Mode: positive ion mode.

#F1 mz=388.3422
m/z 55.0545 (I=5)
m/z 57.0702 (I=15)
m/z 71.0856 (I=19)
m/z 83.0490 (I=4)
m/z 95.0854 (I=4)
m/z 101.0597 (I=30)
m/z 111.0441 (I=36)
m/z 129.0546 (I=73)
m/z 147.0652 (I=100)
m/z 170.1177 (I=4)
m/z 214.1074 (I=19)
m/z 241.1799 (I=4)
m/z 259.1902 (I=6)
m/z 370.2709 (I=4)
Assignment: [M+NH4]+ of C22H42O4: Di(2-ethylhexyl) adipate, CCCCC(CC)COC(=O)CCCCC(=O)OCC(CC)CCCC. Confidence 0.91. tR 9.3 min.
Structure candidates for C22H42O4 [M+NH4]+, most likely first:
- Di(2-ethylhexyl) adipate, CCCCC(CC)COC(=O)CCCCC(=O)OCC(CC)CCCC: 91%
- other: 9%
Peaks:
- 55.0545 C4H7+
- 57.0702 C4H9+ from *CCCC
- 71.0856 C5H11+
- 95.0854 C7H11+
- 101.0597 C5H9O2+
- 111.0441 C6H7O2+
- 129.0546 C6H9O3+
- 147.0652 C6H11O4+
- 259.1902 C14H27O4+ from *OC(=O)CCCCC(=O)OCC(CC)CCCC

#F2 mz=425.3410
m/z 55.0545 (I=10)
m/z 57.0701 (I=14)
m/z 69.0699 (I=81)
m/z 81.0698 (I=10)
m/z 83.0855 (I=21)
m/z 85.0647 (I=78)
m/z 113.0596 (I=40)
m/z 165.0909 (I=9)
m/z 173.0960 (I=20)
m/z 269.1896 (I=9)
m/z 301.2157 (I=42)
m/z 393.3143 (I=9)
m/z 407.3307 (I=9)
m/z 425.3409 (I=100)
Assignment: Ion C29H45O2+, likely [M+H]+ of C29H44O2; structure open. Confidence 0.81. tR 9.8 min.
Peaks:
- 55.0545 C4H7+
- 57.0701 C4H9+
- 69.0699 C5H9+
- 81.0698 C6H9+
- 83.0855 C6H11+
- 85.0647 C5H9O+
- 113.0596 C6H9O2+
- 165.0909 C10H13O2+
- 173.0960 C12H13O+
- 269.1896 C19H25O+
- 301.2157 C20H29O2+
- 393.3143 C28H41O+
- 407.3307 C29H43O+
- 425.3409 precursor

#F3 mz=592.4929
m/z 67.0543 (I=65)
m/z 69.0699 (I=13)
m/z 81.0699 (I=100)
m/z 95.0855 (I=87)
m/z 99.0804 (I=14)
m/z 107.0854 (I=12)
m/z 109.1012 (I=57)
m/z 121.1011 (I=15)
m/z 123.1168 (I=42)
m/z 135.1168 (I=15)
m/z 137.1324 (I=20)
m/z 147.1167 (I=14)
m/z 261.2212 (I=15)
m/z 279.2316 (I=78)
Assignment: The ion is C36H66NO5+. Confidence 0.96. tR 9.7 min.
Peaks:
- 67.0543 C5H7+
- 69.0699 C5H9+
- 81.0699 C6H9+
- 95.0855 C7H11+
- 99.0804 C6H11O+
- 107.0854 C8H11+
- 109.1012 C8H13+
- 121.1011 C9H13+
- 123.1168 C9H15+
- 135.1168 C10H15+
- 137.1324 C10H17+
- 147.1167 C11H15+
- 261.2212 C18H29O+
- 279.2316 C18H31O2+

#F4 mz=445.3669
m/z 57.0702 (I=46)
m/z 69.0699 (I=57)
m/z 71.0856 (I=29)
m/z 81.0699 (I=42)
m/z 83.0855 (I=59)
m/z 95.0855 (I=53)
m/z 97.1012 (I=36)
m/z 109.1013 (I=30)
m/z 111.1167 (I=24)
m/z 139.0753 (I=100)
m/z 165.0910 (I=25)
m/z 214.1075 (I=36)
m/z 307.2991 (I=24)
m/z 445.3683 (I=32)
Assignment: The ion is C29H49O3+. Confidence 0.93. tR 9.7 min.
Peaks:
- 57.0702 C4H9+
- 69.0699 C5H9+
- 71.0856 C5H11+
- 81.0699 C6H9+
- 83.0855 C6H11+
- 95.0855 C7H11+
- 97.1012 C7H13+
- 109.1013 C8H13+
- 111.1167 C8H15+
- 139.0753 C8H11O2+
- 165.0910 C10H13O2+
- 307.2991 C21H39O+
- 445.3683 precursor

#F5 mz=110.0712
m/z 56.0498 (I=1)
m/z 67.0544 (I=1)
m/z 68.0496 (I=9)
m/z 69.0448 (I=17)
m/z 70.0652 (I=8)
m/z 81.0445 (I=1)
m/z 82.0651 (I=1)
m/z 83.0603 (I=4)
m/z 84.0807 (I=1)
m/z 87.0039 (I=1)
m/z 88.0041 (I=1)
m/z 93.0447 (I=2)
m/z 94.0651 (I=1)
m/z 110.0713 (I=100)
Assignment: The ion is C5H8N3+. Confidence 1.00. tR 9.9 min.
Peaks:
- 56.0498 C3H6N+
- 68.0496 C4H6N+
- 69.0448 C3H5N2+
- 70.0652 C4H8N+
- 83.0603 C4H7N2+
- 93.0447 C5H5N2+
- 110.0713 precursor

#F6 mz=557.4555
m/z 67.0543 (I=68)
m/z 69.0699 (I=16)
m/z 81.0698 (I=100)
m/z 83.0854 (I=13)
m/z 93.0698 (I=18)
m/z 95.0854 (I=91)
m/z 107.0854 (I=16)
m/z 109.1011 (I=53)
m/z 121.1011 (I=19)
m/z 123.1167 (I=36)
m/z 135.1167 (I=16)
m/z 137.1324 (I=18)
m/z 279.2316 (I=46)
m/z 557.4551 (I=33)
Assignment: The ion is C36H61O4+. Confidence 1.00. tR 9.7 min.
Peaks:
- 67.0543 C5H7+
- 69.0699 C5H9+
- 81.0698 C6H9+
- 83.0854 C6H11+
- 93.0698 C7H9+
- 95.0854 C7H11+
- 107.0854 C8H11+
- 109.1011 C8H13+
- 121.1011 C9H13+
- 123.1167 C9H15+
- 135.1167 C10H15+
- 137.1324 C10H17+
- 279.2316 C18H31O2+
- 557.4551 precursor

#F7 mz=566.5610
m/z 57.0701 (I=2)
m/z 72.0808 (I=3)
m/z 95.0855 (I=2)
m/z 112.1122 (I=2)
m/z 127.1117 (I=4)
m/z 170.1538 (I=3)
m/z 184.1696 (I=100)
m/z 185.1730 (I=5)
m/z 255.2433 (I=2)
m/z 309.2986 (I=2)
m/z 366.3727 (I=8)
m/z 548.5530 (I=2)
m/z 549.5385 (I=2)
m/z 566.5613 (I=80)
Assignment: Ion C35H72N3O2+, likely [M+H]+ of C35H71N3O2; structure open. Likely class: Fatty Acyls. Confidence 0.88. tR 9.6 min.
Structure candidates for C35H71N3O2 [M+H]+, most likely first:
- CCCCCCCCCCCCCCCCCCCC(=O)NCCCCNCCCNC(=O)CCCCCCC (in silico): 14%
- other: 86%
Peaks:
- 127.1117 C8H15O+
- 184.1696 C11H22NO+
- 366.3727 C24H48NO+
- 566.5613 precursor

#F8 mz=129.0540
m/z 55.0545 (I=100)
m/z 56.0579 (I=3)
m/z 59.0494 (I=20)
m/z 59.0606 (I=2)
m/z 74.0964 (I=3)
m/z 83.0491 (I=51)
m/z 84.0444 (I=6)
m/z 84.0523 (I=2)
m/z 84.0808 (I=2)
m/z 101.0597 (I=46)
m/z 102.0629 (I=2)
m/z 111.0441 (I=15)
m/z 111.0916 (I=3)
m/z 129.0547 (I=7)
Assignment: The ion is C6H9O3+. Likely class: Lactones. Possibly formed in the source. Confidence 1.00. tR 9.2 min.
Peaks:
- 55.0545 C4H7+
- 59.0494 C3H7O+
- 83.0491 C5H7O+
- 101.0597 C5H9O2+
- 111.0441 C6H7O2+
- 129.0547 precursor

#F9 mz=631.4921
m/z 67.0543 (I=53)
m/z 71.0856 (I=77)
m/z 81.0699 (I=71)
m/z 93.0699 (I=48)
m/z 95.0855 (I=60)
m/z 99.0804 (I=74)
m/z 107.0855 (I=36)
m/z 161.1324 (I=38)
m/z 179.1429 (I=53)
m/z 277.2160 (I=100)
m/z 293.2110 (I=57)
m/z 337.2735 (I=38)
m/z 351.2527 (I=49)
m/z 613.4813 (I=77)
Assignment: The ion is C39H67O6+. Likely class: Glycerolipids. Confidence 0.97. tR 9.9 min.
Peaks:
- 67.0543 C5H7+
- 71.0856 C5H11+
- 81.0699 C6H9+
- 93.0699 C7H9+
- 95.0855 C7H11+
- 99.0804 C6H11O+
- 107.0855 C8H11+
- 161.1324 C12H17+
- 179.1429 C12H19O+
- 277.2160 C18H29O2+
- 293.2110 C18H29O3+
- 337.2735 C21H37O3+
- 351.2527 C21H35O4+
- 613.4813 C39H65O5+

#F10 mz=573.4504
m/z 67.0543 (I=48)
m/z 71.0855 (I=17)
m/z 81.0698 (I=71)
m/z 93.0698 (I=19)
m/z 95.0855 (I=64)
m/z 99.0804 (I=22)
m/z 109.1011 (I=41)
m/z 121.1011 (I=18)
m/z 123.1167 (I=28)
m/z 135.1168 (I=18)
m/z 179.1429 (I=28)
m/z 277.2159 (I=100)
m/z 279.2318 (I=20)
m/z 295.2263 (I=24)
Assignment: Ion formula probably C36H61O5+. Confidence 0.55. tR 9.4 min.
Peaks:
- 67.0543 C5H7+
- 71.0855 C5H11+
- 81.0698 C6H9+
- 93.0698 C7H9+
- 95.0855 C7H11+
- 99.0804 C6H11O+
- 109.1011 C8H13+
- 121.1011 C9H13+
- 123.1167 C9H15+
- 135.1168 C10H15+
- 179.1429 C12H19O+
- 277.2159 C18H29O2+
- 279.2318 C18H31O2+
- 295.2263 C18H31O3+

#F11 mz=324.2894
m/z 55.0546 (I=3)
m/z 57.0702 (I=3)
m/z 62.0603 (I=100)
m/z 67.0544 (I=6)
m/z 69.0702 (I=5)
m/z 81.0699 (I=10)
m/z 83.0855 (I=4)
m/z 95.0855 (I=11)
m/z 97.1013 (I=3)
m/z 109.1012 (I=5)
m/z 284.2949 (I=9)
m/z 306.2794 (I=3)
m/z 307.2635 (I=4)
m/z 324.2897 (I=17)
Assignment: The ion is C20H38NO2+. Likely class: Organonitrogen compounds. Confidence 1.00. tR 9.5 min.
Peaks:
- 62.0603 C2H8NO+
- 67.0544 C5H7+
- 69.0702 C5H9+
- 81.0699 C6H9+
- 95.0855 C7H11+
- 109.1012 C8H13+
- 307.2635 C20H35O2+
- 324.2897 precursor

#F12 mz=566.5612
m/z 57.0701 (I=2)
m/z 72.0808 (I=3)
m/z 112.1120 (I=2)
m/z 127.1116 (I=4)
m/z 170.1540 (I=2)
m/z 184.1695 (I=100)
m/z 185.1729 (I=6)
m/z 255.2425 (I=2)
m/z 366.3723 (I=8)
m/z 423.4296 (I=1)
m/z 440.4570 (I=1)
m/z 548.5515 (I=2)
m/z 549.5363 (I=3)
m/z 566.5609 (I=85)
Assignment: Ion C35H72N3O2+, likely [M+H]+ of C35H71N3O2; structure open. Confidence 0.88. tR 9.9 min.
Structure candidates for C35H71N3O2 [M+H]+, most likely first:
- CCCCCCCCCCCCCCCCCCCC(=O)NCCCCNCCCNC(=O)CCCCCCC (in silico): 14%
- other: 86%
Peaks:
- 127.1116 C8H15O+
- 184.1695 C11H22NO+
- 366.3723 C24H48NO+
- 566.5609 precursor

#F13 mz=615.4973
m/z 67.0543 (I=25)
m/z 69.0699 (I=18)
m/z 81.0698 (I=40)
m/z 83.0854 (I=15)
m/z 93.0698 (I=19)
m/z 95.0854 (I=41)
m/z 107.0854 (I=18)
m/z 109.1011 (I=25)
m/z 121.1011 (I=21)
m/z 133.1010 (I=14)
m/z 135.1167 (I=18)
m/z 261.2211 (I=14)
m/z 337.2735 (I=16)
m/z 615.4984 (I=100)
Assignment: The ion is C39H67O5+. Likely class: Glycerolipids. Confidence 0.99. tR 9.4 min.
Peaks:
- 67.0543 C5H7+
- 69.0699 C5H9+
- 81.0698 C6H9+
- 83.0854 C6H11+
- 93.0698 C7H9+
- 95.0854 C7H11+
- 107.0854 C8H11+
- 109.1011 C8H13+
- 121.1011 C9H13+
- 133.1010 C10H13+
- 135.1167 C10H15+
- 261.2211 C18H29O+
- 337.2735 C21H37O3+
- 615.4984 precursor

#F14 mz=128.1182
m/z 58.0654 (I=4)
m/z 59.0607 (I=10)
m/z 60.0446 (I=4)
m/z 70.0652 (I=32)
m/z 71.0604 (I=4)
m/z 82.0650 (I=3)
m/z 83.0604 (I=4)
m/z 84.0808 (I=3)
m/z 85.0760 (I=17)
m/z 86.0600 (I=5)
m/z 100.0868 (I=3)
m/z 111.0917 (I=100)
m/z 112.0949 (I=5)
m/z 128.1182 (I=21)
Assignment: The ion is C6H14N3+. Confidence 1.00. tR 9.9 min.
Structure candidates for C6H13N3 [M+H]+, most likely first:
- 2-(2-methyl-4,5-dihydroimidazol-1-yl)ethanamine, CC1=NCCN1CCN: 10%
- other: 90%
Peaks:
- 58.0654 C3H8N+
- 59.0607 C2H7N2+
- 70.0652 C4H8N+
- 71.0604 C3H7N2+
- 85.0760 C4H9N2+
- 111.0917 C6H11N2+
- 128.1182 precursor

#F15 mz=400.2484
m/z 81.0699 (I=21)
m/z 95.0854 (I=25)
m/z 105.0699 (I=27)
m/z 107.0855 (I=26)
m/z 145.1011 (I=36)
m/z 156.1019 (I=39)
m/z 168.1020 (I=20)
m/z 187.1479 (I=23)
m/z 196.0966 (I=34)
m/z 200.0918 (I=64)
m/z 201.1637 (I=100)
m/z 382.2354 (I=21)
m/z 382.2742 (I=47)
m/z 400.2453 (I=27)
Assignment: Ion C24H34NO4+, likely [M+H]+ of C24H33NO4; structure open. Confidence 0.98. tR 9.6 min.
Structure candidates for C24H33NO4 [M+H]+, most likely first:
- CC=CC=CC1C=CC2CC(C)CCC2C1(C)C(=O)C1C(=O)NC(C(C)O)C1=O: 17%
- CC=CC=CC1C=CC2CC(C)CCC2C1(C)C(=O)C1=C(O)C(CO)N(C)C1=O (in silico): 7%
- other: 76%
Peaks:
- 81.0699 C6H9+
- 95.0854 C7H11+
- 105.0699 C8H9+
- 107.0855 C8H11+
- 145.1011 C11H13+
- 156.1019 C8H14NO2+
- 168.1020 C9H14NO2+
- 187.1479 C14H19+
- 196.0966 C10H14NO3+
- 200.0918 C9H14NO4+
- 201.1637 C15H21+
- 400.2453 precursor

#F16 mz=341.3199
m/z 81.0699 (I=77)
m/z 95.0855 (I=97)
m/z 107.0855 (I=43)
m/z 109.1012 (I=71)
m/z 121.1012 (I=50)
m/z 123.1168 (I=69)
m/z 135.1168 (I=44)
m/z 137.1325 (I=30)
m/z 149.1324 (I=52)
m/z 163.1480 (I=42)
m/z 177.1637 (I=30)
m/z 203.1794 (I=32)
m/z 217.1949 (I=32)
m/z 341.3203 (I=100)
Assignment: The ion is C25H41+. Confidence 1.00. tR 9.5 min.
Peaks:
- 81.0699 C6H9+
- 95.0855 C7H11+
- 107.0855 C8H11+
- 109.1012 C8H13+
- 121.1012 C9H13+
- 123.1168 C9H15+
- 135.1168 C10H15+
- 137.1325 C10H17+
- 149.1324 C11H17+
- 163.1480 C12H19+
- 177.1637 C13H21+
- 203.1794 C15H23+
- 217.1949 C16H25+
- 341.3203 precursor

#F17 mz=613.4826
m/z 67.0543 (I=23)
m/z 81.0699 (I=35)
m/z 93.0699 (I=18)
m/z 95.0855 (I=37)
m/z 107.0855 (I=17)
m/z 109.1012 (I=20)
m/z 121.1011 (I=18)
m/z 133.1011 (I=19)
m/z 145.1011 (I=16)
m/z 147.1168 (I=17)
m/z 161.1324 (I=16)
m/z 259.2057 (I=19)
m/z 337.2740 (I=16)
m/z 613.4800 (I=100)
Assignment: Ion C39H65O5+, likely [M+H]+ of C39H64O5; structure open. Confidence 0.95. tR 9.7 min.
Peaks:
- 67.0543 C5H7+
- 81.0699 C6H9+
- 93.0699 C7H9+
- 95.0855 C7H11+
- 107.0855 C8H11+
- 109.1012 C8H13+
- 121.1011 C9H13+
- 133.1011 C10H13+
- 145.1011 C11H13+
- 147.1168 C11H15+
- 161.1324 C12H17+
- 259.2057 C18H27O+
- 337.2740 C21H37O3+
- 613.4800 precursor

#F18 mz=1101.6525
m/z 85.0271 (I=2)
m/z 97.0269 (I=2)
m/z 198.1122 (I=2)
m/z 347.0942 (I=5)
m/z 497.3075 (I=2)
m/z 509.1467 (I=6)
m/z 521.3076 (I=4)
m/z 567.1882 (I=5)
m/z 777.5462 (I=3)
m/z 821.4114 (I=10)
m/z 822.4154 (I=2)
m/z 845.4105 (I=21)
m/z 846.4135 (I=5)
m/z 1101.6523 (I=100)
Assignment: No confident match or formula. tR 9.7 min.

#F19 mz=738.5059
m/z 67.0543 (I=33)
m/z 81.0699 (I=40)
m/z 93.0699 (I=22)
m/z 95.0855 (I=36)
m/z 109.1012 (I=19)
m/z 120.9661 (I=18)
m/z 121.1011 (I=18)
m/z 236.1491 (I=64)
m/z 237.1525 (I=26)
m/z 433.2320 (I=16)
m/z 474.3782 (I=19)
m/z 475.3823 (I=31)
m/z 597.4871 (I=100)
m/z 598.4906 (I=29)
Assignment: phosphatidylethanolamine; PE 36:5; C41H72NO8P; [M+H]+. tR 9.6 min.
Peaks:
- 67.0543 C5H7+
- 81.0699 C6H9+
- 93.0699 C7H9+
- 95.0855 C7H11+
- 109.1012 C8H13+
- 121.1011 C9H13+
- 236.1491 C10H22NO5+
- 597.4871 C39H65O4+

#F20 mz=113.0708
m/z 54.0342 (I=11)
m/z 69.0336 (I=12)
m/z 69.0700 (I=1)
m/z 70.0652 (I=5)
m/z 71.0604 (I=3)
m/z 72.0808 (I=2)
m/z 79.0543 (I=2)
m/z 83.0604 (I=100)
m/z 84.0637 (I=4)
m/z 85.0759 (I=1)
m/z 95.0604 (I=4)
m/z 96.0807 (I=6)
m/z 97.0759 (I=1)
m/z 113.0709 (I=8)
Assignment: Ion C5H9N2O+, likely [M+H]+ of C5H8N2O; structure open. Confidence 0.92. tR 9.9 min.
Structure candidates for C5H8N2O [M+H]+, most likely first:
- 2H-pyrimidin-1-ylmethanol, OCN1C=CC=NC1: 28%
- other: 72%
Peaks:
- 54.0342 C3H4N+
- 69.0336 C4H5O+
- 70.0652 C4H8N+
- 83.0604 C4H7N2+
- 113.0709 precursor

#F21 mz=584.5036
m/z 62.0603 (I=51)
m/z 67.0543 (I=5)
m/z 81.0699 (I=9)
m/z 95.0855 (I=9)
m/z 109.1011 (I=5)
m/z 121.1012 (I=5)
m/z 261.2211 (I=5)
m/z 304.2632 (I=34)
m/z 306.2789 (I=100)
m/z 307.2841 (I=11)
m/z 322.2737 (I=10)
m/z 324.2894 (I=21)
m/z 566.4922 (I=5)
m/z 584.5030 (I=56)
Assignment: Ion C38H66NO3+, likely [M+H]+ of C38H65NO3; structure open. Confidence 0.71. tR 9.7 min.
Structure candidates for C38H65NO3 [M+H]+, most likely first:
- CCC=CCC=CCC=CCCCCCCCC(=O)OCCNC(=O)CCCCCCCC=CCC=CCCCCC (in silico): 10%
- CCC=CCC=CCC=CCCCCCCCC(=O)N(CCO)C(=O)CCCCCCCC=CCC=CCCCCC (in silico): 5%
- other: 85%
Peaks:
- 62.0603 C2H8NO+
- 67.0543 C5H7+
- 81.0699 C6H9+
- 95.0855 C7H11+
- 109.1011 C8H13+
- 121.1012 C9H13+
- 261.2211 C18H29O+
- 304.2632 C20H34NO+
- 306.2789 C20H36NO+
- 322.2737 C20H36NO2+
- 324.2894 C20H38NO2+
- 566.4922 C38H64NO2+
- 584.5030 precursor

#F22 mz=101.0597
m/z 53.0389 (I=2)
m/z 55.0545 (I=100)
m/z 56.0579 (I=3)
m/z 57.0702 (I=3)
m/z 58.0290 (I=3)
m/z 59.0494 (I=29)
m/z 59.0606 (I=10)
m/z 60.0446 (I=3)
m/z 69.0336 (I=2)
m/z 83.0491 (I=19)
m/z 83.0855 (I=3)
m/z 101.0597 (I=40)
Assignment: The ion is C5H9O2+. Possibly formed in the source. Confidence 1.00. tR 9.2 min.
Peaks:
- 55.0545 C4H7+
- 59.0494 C3H7O+
- 83.0491 C5H7O+
- 101.0597 precursor

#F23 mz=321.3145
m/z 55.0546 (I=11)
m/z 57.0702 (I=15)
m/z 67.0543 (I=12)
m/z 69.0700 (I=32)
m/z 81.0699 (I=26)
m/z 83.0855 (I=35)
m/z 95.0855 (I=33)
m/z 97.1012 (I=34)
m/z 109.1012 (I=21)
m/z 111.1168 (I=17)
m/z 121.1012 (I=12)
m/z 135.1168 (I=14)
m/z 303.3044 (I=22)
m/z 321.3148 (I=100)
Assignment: The ion is C22H41O+. Likely class: Fatty Acyls. Confidence 1.00. tR 9.3 min.
Peaks:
- 55.0546 C4H7+
- 57.0702 C4H9+
- 67.0543 C5H7+
- 69.0700 C5H9+
- 81.0699 C6H9+
- 83.0855 C6H11+
- 95.0855 C7H11+
- 97.1012 C7H13+
- 109.1012 C8H13+
- 111.1168 C8H15+
- 121.1012 C9H13+
- 135.1168 C10H15+
- 303.3044 C22H39+
- 321.3148 precursor

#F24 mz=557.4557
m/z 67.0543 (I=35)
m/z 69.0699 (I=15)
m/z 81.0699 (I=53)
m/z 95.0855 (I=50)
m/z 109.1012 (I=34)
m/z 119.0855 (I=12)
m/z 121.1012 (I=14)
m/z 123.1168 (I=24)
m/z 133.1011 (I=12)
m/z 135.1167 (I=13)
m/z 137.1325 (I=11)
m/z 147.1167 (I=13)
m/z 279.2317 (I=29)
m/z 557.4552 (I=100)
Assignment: The ion is C36H61O4+. Confidence 1.00. tR 9.3 min.
Peaks:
- 67.0543 C5H7+
- 69.0699 C5H9+
- 81.0699 C6H9+
- 95.0855 C7H11+
- 109.1012 C8H13+
- 119.0855 C9H11+
- 121.1012 C9H13+
- 123.1168 C9H15+
- 133.1011 C10H13+
- 135.1167 C10H15+
- 137.1325 C10H17+
- 147.1167 C11H15+
- 279.2317 C18H31O2+
- 557.4552 precursor

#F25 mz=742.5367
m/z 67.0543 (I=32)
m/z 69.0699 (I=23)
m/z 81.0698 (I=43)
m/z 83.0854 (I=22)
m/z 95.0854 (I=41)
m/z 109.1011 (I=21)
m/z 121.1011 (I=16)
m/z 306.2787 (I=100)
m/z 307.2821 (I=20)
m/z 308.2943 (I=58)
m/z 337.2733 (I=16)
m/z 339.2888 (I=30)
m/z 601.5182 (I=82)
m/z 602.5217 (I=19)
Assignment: PE 36:3, C41H76NO8P, [M+H]+; phosphatidylethanolamine by its class-specific fragments. tR 9.4 min.
Peaks:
- 67.0543 C5H7+
- 69.0699 C5H9+
- 81.0698 C6H9+
- 83.0854 C6H11+
- 95.0854 C7H11+
- 109.1011 C8H13+
- 121.1011 C9H13+
- 306.2787 C20H36NO+
- 308.2943 C20H38NO+
- 337.2733 C21H37O3+
- 339.2888 C21H39O3+
- 601.5182 C39H69O4+

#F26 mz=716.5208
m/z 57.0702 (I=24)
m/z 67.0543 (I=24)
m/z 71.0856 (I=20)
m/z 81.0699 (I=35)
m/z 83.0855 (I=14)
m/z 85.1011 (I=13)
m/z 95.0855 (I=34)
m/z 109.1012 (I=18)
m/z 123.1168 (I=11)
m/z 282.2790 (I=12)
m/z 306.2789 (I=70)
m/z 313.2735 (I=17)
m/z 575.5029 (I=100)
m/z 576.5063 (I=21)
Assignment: phosphatidylethanolamine; PE 34:2; C39H74NO8P; [M+H]+. tR 9.5 min.
Peaks:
- 57.0702 C4H9+
- 67.0543 C5H7+
- 71.0856 C5H11+
- 81.0699 C6H9+
- 83.0855 C6H11+
- 85.1011 C6H13+
- 95.0855 C7H11+
- 109.1012 C8H13+
- 123.1168 C9H15+
- 282.2790 C18H36NO+
- 306.2789 C20H36NO+
- 313.2735 C19H37O3+
- 575.5029 C37H67O4+

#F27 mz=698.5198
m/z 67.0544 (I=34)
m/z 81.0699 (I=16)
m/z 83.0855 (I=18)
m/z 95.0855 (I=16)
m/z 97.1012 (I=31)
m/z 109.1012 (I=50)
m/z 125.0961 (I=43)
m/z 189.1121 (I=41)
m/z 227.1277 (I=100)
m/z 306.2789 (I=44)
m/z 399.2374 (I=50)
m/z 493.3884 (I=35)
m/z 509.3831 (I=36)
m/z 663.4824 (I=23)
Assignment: The ion is C39H72NO9+. Likely class: Glycerolipids. Confidence 0.98. tR 9.5 min.
Peaks:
- 67.0544 C5H7+
- 81.0699 C6H9+
- 83.0855 C6H11+
- 95.0855 C7H11+
- 97.1012 C7H13+
- 109.1012 C8H13+
- 125.0961 C8H13O+
- 189.1121 C9H17O4+
- 227.1277 C12H19O4+
- 306.2789 C20H36NO+
- 399.2374 C21H35O7+
- 493.3884 C30H53O5+
- 509.3831 C30H53O6+
- 663.4824 C39H67O8+

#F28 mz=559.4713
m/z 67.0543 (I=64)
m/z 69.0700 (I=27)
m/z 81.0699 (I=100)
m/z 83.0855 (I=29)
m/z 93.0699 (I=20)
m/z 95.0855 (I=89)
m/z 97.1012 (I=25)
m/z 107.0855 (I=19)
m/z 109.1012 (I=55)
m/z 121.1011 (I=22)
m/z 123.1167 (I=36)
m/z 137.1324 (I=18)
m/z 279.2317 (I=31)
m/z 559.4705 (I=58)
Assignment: Ion formula probably C36H63O4+. Confidence 0.82. tR 10.0 min.
Peaks:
- 67.0543 C5H7+
- 69.0700 C5H9+
- 81.0699 C6H9+
- 83.0855 C6H11+
- 93.0699 C7H9+
- 95.0855 C7H11+
- 97.1012 C7H13+
- 107.0855 C8H11+
- 109.1012 C8H13+
- 121.1011 C9H13+
- 123.1167 C9H15+
- 137.1324 C10H17+
- 279.2317 C18H31O2+
- 559.4705 precursor

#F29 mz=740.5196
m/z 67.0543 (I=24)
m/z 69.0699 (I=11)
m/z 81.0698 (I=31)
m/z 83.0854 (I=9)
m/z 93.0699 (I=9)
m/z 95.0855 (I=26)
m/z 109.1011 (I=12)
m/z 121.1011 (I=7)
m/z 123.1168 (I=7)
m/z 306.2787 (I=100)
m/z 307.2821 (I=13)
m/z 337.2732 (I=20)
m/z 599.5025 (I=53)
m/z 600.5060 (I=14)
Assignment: [M+H]+ of PE 36:4, C41H74NO8P (rule-based lipid annotation). tR 9.2 min.
Peaks:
- 67.0543 C5H7+
- 69.0699 C5H9+
- 81.0698 C6H9+
- 83.0854 C6H11+
- 93.0699 C7H9+
- 95.0855 C7H11+
- 109.1011 C8H13+
- 121.1011 C9H13+
- 123.1168 C9H15+
- 306.2787 C20H36NO+
- 337.2732 C21H37O3+
- 599.5025 C39H67O4+

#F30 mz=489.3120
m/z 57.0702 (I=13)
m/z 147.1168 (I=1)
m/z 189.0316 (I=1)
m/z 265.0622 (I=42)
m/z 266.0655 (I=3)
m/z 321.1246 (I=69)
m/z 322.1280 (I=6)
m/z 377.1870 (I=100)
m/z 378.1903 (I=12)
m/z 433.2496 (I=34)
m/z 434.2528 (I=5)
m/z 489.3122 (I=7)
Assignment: Ion C29H46O4P+, likely [M+H]+ of C29H45O4P; structure open. Likely class: Organic phosphoric acids and derivatives. Confidence 0.96. tR 9.4 min.
Structure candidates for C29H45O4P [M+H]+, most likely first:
- bis(2,4-ditert-butylphenyl) methyl phosphate, COP(=O)(Oc1ccc(C(C)(C)C)cc1C(C)(C)C)Oc1ccc(C(C)(C)C)cc1C(C)(C)C: 30%
- Cc1cc(C(C)(C)C)c(OP(=O)(O)Oc2ccc(C(C)(C)C)cc2C(C)(C)C)c(C(C)(C)C)c1 (in silico): 8%
- other: 62%
Peaks:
- 57.0702 C4H9+
- 265.0622 C13H14O4P+
- 321.1246 C17H22O4P+
- 377.1870 C21H30O4P+
- 433.2496 C25H38O4P+
- 489.3122 precursor

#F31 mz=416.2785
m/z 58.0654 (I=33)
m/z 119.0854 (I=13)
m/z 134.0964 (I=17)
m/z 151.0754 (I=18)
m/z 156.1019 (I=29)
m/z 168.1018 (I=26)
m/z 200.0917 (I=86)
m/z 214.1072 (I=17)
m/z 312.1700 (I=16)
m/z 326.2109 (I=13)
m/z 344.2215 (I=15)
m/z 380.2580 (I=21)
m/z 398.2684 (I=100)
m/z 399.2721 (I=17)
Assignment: Ion C25H38NO4+, likely [M+H]+ of C25H37NO4; structure open. Confidence 0.97. tR 9.9 min.
Structure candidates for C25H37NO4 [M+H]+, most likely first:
- CC1CC(C)C2C(C=CC(C3(C)OC3C)C2C(=O)C2=C(O)C(C(C)C)N(C)C2=O)C1: 27%
- other: 73%
Peaks:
- 58.0654 C3H8N+
- 119.0854 C9H11+
- 134.0964 C9H12N+
- 151.0754 C9H11O2+
- 156.1019 C8H14NO2+
- 168.1018 C9H14NO2+
- 200.0917 C9H14NO4+
- 214.1072 C10H16NO4+
- 326.2109 C21H28NO2+
- 344.2215 C21H30NO3+
- 380.2580 C25H34NO2+
- 398.2684 C25H36NO3+

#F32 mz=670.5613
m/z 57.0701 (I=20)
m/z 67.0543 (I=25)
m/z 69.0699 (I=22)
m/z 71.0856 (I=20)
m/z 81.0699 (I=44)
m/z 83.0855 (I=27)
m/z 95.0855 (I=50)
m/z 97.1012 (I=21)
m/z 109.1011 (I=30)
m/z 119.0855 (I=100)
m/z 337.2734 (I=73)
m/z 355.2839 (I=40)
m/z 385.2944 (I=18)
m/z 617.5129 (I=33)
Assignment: The ion is C39H76NO7+. Confidence 0.99. tR 9.8 min.
Peaks:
- 57.0701 C4H9+
- 67.0543 C5H7+
- 69.0699 C5H9+
- 71.0856 C5H11+
- 81.0699 C6H9+
- 83.0855 C6H11+
- 95.0855 C7H11+
- 97.1012 C7H13+
- 109.1011 C8H13+
- 119.0855 C9H11+
- 337.2734 C21H37O3+
- 355.2839 C21H39O4+
- 385.2944 C22H41O5+
- 617.5129 C39H69O5+

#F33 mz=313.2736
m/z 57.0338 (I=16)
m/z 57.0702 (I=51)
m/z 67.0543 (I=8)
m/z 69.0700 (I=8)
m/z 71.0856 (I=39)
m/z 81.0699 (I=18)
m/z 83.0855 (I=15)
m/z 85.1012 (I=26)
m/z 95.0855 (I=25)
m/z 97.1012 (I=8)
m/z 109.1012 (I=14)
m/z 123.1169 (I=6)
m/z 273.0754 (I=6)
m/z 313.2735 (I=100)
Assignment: The ion is C19H37O3+. Likely class: Glycerolipids. Confidence 1.00. tR 9.7 min.
Peaks:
- 57.0338 C3H5O+
- 57.0702 C4H9+
- 67.0543 C5H7+
- 69.0700 C5H9+
- 71.0856 C5H11+
- 81.0699 C6H9+
- 83.0855 C6H11+
- 85.1012 C6H13+
- 95.0855 C7H11+
- 97.1012 C7H13+
- 109.1012 C8H13+
- 123.1169 C9H15+
- 313.2735 precursor

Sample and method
Organism or sample type: Alternaria
Mass spectrometer: Q Exactive
Time: 3 weeks
Method: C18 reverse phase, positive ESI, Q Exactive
Extract: ethyl acetate
Material: fungal culture extract
Project: Chemical and Genetic Fungal Diversity
